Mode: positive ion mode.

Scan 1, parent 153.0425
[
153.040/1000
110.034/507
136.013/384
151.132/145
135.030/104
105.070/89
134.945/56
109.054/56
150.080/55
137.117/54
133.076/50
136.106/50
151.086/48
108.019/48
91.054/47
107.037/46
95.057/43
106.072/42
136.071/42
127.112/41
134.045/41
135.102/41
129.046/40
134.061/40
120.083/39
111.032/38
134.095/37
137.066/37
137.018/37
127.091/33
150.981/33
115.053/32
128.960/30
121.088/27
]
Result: Ion C5H5N4O2+, likely [M+H]+ of C5H4N4O2; structure open. Retention time: 0.4 min.
Ranked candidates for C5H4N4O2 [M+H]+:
- Oxypurinol, O=c1nc2[nH][nH]cc-2c(=O)[nH]1 0.35
- 3-hydroxy-7H-purin-6-one, O=c1ncn(O)c2nc[nH]c12 0.03
- none of these 0.62
Annotated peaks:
- 107.037: C4H3N4+ (CH2O2 lost)
- 108.019: C4H2N3O+ (CH3NO lost)
- 110.034: C4H4N3O+ (HNCO lost)
- 135.030: C5H3N4O+ (H2O lost)
- 153.040: C5H5N4O2+ (precursor)

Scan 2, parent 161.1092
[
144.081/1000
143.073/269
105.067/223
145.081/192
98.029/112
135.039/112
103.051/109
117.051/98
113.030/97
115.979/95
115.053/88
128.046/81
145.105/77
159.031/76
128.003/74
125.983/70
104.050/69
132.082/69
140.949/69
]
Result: Ion C10H13N2+, likely [M+H]+ of C10H12N2; structure open. Likely class: Indoles and derivatives. Retention time: 1.6 min.
Ranked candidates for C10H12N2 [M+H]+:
- Tryptamine, NCCc1c[nH]c2ccccc12 0.09
- Anatabine, C1=CCC(c2cccnc2)NC1 0.05
- none of these 0.86
Annotated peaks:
- 104.050: C7H6N+ (C3H7N lost)
- 115.053: C9H7+ (CH6N2 lost)
- 132.082: C9H10N+ (CH3N lost)
- 144.081: C10H10N+ (NH3 lost)

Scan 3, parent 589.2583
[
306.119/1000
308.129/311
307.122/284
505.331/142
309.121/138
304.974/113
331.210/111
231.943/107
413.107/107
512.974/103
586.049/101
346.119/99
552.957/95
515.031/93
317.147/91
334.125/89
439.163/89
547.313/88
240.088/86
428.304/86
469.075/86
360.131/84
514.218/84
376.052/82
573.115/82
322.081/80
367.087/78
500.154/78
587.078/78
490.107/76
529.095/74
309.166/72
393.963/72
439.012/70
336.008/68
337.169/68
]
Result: [2M+Na]+ of C16H17N3O2: cyclo(L-Trp-L-Pro), O=C1NC(Cc2c[nH]c3ccccc23)C(=O)N2CCCC12, or an isomer much like it. Likely class: Carboxylic acids and derivatives. Another ion of the same compound would help confirm this. Retention time: 4.1 min.
Annotated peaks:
- 240.088: C12H10N5O+
- 500.154: C29H23N3NaO4+ (C3H11N3 lost)
- 514.218: C30H29N5NaO2+ (C2H5NO2 lost)

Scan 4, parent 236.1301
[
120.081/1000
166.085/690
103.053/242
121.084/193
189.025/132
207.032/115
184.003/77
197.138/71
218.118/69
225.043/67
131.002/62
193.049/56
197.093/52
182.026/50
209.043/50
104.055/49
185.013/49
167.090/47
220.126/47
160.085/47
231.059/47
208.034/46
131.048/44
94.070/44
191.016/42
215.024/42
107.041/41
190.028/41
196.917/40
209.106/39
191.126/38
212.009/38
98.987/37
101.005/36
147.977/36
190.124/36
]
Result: Ion C13H18NO3+, likely [M+H]+ of C13H17NO3; structure open. Likely class: Carboxylic acids and derivatives. Retention time: 4.9 min.
Ranked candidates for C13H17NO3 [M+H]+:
- Phe-C4:0, CCCC(=O)NC(Cc1ccccc1)C(=O)O 0.38
- 2-(2-methylpropanoylamino)-3-phenylpropanoic acid, CC(C)C(=O)NC(Cc1ccccc1)C(=O)O 0.08
- none of these 0.54
Annotated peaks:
- 103.053: C8H7+
- 120.081: C8H10N+
- 131.048: C9H7O+
- 166.085: C9H12NO2+ (C4H6O lost)
- 218.118: C13H16NO2+ (H2O lost)

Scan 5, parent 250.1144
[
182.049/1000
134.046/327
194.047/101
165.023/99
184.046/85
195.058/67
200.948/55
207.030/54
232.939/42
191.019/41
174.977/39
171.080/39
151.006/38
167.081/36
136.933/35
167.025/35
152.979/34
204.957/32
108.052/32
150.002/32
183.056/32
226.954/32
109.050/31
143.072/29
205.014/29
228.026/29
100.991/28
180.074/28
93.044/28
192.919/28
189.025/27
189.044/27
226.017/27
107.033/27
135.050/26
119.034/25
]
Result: Ion C11H16N5S+, likely [M+H]+ of C11H15N5S; structure open. Likely class: Imidazopyrimidines. Retention time: 5.8 min.
Ranked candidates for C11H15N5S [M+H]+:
- N-(3-methylbut-2-enyl)-2-methylsulfanyl-7H-purin-6-amine, CSc1nc(NCC=C(C)C)c2[nH]cnc2n1 0.34
- none of these 0.66
Annotated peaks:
- 134.046: C5H4N5+
- 165.023: C6H5N4S+ (C5H11N lost)
- 182.049: C6H8N5S+ (C5H8 lost)
- 194.047: C7H8N5S+ (C4H8 lost)

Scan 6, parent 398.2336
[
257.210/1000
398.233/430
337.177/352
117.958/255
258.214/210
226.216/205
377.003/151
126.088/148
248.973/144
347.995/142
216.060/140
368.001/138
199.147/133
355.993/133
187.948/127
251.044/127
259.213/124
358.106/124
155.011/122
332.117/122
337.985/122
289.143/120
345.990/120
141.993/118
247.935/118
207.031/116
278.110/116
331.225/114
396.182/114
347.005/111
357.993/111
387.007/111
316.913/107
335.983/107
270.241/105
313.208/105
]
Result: Fragments are those of a lysophosphatidylethanolamine. Mass fits LPE 12:0, C17H36NO7P, as [M+H]+. Branching and the place of the chain on the backbone are not determined. Retention time: 7.2 min.
Annotated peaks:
- 199.147: C15H19+
- 216.060: C5H15NO6P+
- 226.216: C14H28NO+
- 257.210: C15H29O3+
- 270.241: C16H32NO2+
- 289.143: C10H26O7P+
- 337.177: C15H30O6P+ (C2H7NO lost)
- 398.233: C17H37NO7P+ (precursor)

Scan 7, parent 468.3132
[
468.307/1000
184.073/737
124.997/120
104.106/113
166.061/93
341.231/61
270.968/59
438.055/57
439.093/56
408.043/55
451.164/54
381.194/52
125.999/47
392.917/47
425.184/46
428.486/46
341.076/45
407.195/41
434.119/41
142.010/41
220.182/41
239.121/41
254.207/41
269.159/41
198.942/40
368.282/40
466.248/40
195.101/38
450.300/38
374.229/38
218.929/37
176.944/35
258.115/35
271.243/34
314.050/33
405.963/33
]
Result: The ion is C22H47NO7P+. Likely class: Glycerophospholipids. Retention time: 8.2 min.
Annotated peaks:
- 104.106: C5H14NO+
- 166.061: C5H13NO3P+
- 184.073: C5H15NO4P+
- 195.101: C11H15O3+
- 271.243: C20H31+
- 368.282: C21H38NO4+
- 374.229: C15H37NO7P+ (C7H10 lost)
- 450.300: C22H45NO6P+ (H2O lost)
- 468.307: C22H47NO7P+ (precursor)

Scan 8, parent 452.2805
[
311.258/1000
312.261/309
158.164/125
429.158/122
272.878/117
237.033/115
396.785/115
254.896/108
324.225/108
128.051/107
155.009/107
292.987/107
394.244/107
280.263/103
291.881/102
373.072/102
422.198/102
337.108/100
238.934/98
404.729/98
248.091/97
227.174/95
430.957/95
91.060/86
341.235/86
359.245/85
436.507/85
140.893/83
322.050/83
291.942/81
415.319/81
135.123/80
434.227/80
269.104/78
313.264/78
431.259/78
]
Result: LPE 16:1, C21H42NO7P, [M+H]+; lysophosphatidylethanolamine by its class-specific fragments. Double-bond position and branching are not determined. Retention time: 8.3 min.
Annotated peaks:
- 155.009: C3H8O5P+
- 280.263: C18H34NO+
- 311.258: C19H35O3+

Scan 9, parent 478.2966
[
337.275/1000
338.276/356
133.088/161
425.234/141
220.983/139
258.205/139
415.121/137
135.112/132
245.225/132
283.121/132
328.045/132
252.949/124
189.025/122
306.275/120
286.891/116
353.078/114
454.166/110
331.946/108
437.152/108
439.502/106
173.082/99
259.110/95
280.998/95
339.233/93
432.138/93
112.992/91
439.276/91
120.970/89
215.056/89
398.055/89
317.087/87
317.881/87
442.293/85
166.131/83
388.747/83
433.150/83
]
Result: LPE 18:2, C23H44NO7P, [M+H]+; lysophosphatidylethanolamine by its class-specific fragments. Retention time: 8.6 min.
Annotated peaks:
- 173.082: C8H13O4+
- 220.983: C6H6O7P+
- 245.225: C18H29+
- 258.205: C14H28NO3+
- 337.275: C21H37O3+
- 439.276: C21H44O7P+ (C2HN lost)

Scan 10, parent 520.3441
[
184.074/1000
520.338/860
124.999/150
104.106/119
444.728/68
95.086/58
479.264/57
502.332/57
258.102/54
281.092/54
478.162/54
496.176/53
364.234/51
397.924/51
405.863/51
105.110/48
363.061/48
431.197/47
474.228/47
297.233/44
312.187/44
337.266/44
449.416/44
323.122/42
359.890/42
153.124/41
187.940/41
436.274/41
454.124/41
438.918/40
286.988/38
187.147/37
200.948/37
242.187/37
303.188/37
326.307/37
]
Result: Fragments are those of a lysophosphatidylcholine. Mass fits LPC 18:2, C26H50NO7P, as [M+H]+. Retention time: 8.9 min.
Annotated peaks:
- 95.086: C7H11+
- 104.106: C5H14NO+
- 124.999: C2H6O4P+
- 281.092: C14H18O4P+
- 323.122: C13H24O7P+
- 502.332: C26H49NO6P+ (H2O lost)
- 520.338: C26H51NO7P+ (precursor)

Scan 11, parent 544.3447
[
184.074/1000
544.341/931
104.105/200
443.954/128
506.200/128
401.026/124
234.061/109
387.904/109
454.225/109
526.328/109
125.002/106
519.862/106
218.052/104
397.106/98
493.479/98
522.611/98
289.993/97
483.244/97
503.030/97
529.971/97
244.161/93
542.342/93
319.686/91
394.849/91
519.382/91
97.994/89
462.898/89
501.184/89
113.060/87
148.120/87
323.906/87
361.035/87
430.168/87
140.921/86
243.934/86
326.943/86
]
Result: Lipid: LPC 20:4 (C28H50NO7P, [M+H]+). The chain is known only by its carbons and double bonds. Retention time: 8.9 min.
Annotated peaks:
- 104.105: C5H14NO+
- 113.060: C6H9O2+
- 526.328: C28H49NO6P+ (H2O lost)
- 544.341: C28H51NO7P+ (precursor)

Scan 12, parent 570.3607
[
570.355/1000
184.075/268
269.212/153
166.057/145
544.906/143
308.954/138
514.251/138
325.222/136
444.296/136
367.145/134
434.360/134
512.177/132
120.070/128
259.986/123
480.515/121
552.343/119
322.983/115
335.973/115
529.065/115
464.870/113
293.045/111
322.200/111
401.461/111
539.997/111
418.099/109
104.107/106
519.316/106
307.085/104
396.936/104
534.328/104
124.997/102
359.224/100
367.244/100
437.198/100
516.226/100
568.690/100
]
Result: LPC 22:5, C30H52NO7P, [M+H]+; lysophosphatidylcholine by its class-specific fragments. Retention time: 9.1 min.
Annotated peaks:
- 104.107: C5H14NO+
- 269.212: C16H29O3+
- 322.200: C18H28NO4+
- 359.224: C22H31O4+
- 434.360: C27H48NO3+
- 534.328: C30H49NO5P+ (2 H2O lost)
- 552.343: C30H51NO6P+ (H2O lost)
- 570.355: C30H53NO7P+ (precursor)

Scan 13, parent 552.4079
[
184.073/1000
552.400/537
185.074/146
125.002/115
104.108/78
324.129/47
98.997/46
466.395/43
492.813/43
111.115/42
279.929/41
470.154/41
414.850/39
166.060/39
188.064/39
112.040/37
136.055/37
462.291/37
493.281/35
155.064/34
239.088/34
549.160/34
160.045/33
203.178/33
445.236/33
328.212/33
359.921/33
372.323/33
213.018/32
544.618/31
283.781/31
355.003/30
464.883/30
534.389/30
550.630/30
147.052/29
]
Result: Ion C28H59NO7P+, likely [M+H]+ of C28H58NO7P; structure open. Likely class: Glycerophospholipids. Retention time: 10.2 min.
Annotated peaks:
- 104.108: C5H14NO+
- 111.115: C8H15+
- 184.073: C5H15NO4P+
- 552.400: C28H59NO7P+ (precursor)

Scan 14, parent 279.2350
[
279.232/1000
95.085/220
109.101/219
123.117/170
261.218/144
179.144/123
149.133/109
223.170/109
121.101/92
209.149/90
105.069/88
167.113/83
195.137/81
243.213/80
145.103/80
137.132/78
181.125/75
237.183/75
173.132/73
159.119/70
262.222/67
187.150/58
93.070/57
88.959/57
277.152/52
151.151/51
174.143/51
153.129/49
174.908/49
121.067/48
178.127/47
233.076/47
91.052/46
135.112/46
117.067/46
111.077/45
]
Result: The ion is C18H31O2+. Retention time: 11.2 min.
Annotated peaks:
- 91.052: C7H7+
- 93.070: C7H9+
- 95.085: C7H11+
- 105.069: C8H9+
- 109.101: C8H13+
- 121.101: C9H13+
- 123.117: C9H15+
- 137.132: C10H17+
- 149.133: C11H17+
- 179.144: C12H19O+
- 195.137: C12H19O2+ (C6H12 lost)
- 223.170: C14H23O2+ (C4H8 lost)
- 237.183: C15H25O2+ (C3H6 lost)
- 243.213: C18H27+ (2 H2O lost)
- 261.218: C18H29O+ (H2O lost)
- 279.232: C18H31O2+ (precursor)

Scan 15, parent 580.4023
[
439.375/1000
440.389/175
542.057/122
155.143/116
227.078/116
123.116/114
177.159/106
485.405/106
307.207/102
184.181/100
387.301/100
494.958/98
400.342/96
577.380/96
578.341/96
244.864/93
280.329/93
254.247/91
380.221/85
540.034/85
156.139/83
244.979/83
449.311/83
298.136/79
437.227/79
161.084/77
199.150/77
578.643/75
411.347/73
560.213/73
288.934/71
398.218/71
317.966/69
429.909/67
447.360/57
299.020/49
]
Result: [M+H]+ of PE 24:0, C29H58NO8P (rule-based lipid annotation). Only the total of carbons and double bonds is known. Retention time: 12.1 min.
Annotated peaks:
- 123.116: C9H15+
- 155.143: C10H19O+
- 156.139: C9H18NO+
- 199.150: C15H19+
- 254.247: C16H32NO+
- 380.221: C17H35NO6P+
- 387.301: C22H44O3P+
- 400.342: C23H46NO4+
- 411.347: C25H47O4+
- 437.227: C20H38O8P+
- 439.375: C27H51O4+
- 447.360: C25H52O4P+

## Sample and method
Organism: Fusobacterium periodonticum
Mass spectrometer: maXis
Sample: material: biofilm extract
Dataset: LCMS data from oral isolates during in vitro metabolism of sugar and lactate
